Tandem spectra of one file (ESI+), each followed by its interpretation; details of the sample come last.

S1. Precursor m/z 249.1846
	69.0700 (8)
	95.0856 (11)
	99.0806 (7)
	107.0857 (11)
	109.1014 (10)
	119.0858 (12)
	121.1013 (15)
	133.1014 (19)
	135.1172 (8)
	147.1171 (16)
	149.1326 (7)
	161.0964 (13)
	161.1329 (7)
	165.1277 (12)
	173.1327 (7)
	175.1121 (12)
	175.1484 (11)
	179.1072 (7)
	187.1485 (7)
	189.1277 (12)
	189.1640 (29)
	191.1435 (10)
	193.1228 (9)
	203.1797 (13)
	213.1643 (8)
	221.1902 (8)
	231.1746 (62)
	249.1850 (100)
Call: The ion is C16H25O2+. Confidence 1.00. tR 18.5 min.
Fragment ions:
- m/z 69.0700 C5H9+
- m/z 95.0856 C7H11+
- m/z 99.0806 C6H11O+
- m/z 107.0857 C8H11+
- m/z 109.1014 C8H13+
- m/z 119.0858 C9H11+
- m/z 121.1013 C9H13+
- m/z 133.1014 C10H13+
- m/z 135.1172 C10H15+
- m/z 147.1171 C11H15+
- m/z 149.1326 C11H17+
- m/z 161.0964 C11H13O+ loss of C5H12O
- m/z 161.1329 C12H17+ loss of C4H8O2
- m/z 165.1277 C11H17O+ loss of C5H8O
- m/z 173.1327 C13H17+ loss of C3H8O2
- m/z 175.1121 C12H15O+ loss of C4H10O
- m/z 175.1484 C13H19+ loss of C3H6O2
- m/z 179.1072 C11H15O2+ loss of C5H10
- m/z 187.1485 C14H19+ loss of C2H6O2
- m/z 189.1277 C13H17O+ loss of C3H8O
- m/z 189.1640 C14H21+ loss of C2H4O2
- m/z 191.1435 C13H19O+ loss of C3H6O
- m/z 193.1228 C12H17O2+ loss of C4H8
- m/z 203.1797 C15H23+ loss of CH2O2
- m/z 213.1643 C16H21+ loss of 2 H2O
- m/z 221.1902 C15H25O+ loss of CO
- m/z 231.1746 C16H23O+ loss of H2O
- m/z 249.1850 C16H25O2+ (precursor)

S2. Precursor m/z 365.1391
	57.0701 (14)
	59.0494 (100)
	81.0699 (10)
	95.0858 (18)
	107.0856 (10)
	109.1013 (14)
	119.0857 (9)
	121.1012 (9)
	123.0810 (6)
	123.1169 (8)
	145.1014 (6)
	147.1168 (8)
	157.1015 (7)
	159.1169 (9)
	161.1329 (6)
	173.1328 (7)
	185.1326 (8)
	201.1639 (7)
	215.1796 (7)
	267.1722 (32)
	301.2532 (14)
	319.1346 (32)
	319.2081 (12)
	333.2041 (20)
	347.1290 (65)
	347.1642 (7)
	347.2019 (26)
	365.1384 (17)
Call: Precursor ion composition C22H21O5+; no structure assigned. tR 18.7 min.
Fragment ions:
- m/z 57.0701 C4H9+
- m/z 59.0494 C3H7O+
- m/z 81.0699 C6H9+
- m/z 95.0858 C7H11+
- m/z 107.0856 C8H11+
- m/z 109.1013 C8H13+
- m/z 119.0857 C9H11+
- m/z 121.1012 C9H13+
- m/z 123.0810 C8H11O+
- m/z 145.1014 C11H13+
- m/z 147.1168 C11H15+
- m/z 157.1015 C12H13+
- m/z 159.1169 C12H15+
- m/z 185.1326 C14H17+
- m/z 319.1346 C21H19O3+ loss of CH2O2
- m/z 347.1290 C22H19O4+ loss of H2O
- m/z 365.1384 C22H21O5+ (precursor)

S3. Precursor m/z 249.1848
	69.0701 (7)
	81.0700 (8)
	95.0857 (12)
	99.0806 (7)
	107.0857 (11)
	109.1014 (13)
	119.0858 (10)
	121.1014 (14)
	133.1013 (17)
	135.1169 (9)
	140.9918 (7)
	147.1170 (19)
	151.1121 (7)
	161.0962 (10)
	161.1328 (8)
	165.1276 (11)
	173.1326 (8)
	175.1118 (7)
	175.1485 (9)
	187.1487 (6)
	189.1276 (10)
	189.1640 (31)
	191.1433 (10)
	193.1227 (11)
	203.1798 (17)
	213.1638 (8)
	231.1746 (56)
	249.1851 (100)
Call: Likely formula C16H24O2 ([M+H]+, ion C16H25O2+). Confidence 0.78. tR 18.7 min.
Fragment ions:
- m/z 69.0701 C5H9+
- m/z 81.0700 C6H9+
- m/z 95.0857 C7H11+
- m/z 99.0806 C6H11O+
- m/z 107.0857 C8H11+
- m/z 109.1014 C8H13+
- m/z 119.0858 C9H11+
- m/z 121.1014 C9H13+
- m/z 133.1013 C10H13+
- m/z 135.1169 C10H15+
- m/z 147.1170 C11H15+
- m/z 151.1121 C10H15O+ loss of C6H10O
- m/z 161.0962 C11H13O+ loss of C5H12O
- m/z 161.1328 C12H17+ loss of C4H8O2
- m/z 165.1276 C11H17O+ loss of C5H8O
- m/z 173.1326 C13H17+ loss of C3H8O2
- m/z 175.1118 C12H15O+ loss of C4H10O
- m/z 175.1485 C13H19+ loss of C3H6O2
- m/z 187.1487 C14H19+ loss of C2H6O2
- m/z 189.1276 C13H17O+ loss of C3H8O
- m/z 189.1640 C14H21+ loss of C2H4O2
- m/z 191.1433 C13H19O+ loss of C3H6O
- m/z 193.1227 C12H17O2+ loss of C4H8
- m/z 203.1798 C15H23+ loss of CH2O2
- m/z 213.1638 C16H21+ loss of 2 H2O
- m/z 231.1746 C16H23O+ loss of H2O
- m/z 249.1851 C16H25O2+ (precursor)

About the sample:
Mass spectrometer: Q Exactive HF
This injection: extract: solid-phase extraction (HLB disk), acetonitrile/water 10:90; setting: river, Luxembourg monitoring; material: river surface water; method: LC-HRMS Q Exactive HF, positive mode
Title: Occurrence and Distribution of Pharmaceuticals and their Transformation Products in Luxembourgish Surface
